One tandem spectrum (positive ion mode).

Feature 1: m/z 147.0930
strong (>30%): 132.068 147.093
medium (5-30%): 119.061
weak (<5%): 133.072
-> C9H11N2+; most likely C9H10N2 as [M+H]+. No structure assigned. RT 77 s.
Structure candidates for C9H10N2 [M+H]+, most likely first: Dimethylbenzimidazole, Cc1cc2nc[nH]c2cc1C: 0.48; 2-Ethylbenzimidazole, CCc1nc2ccccc2[nH]1: 0.22; 2-ethyl-3aH-benzimidazole, CCC1=NC2C=CC=CC2=N1: 0.03; something else: 0.27
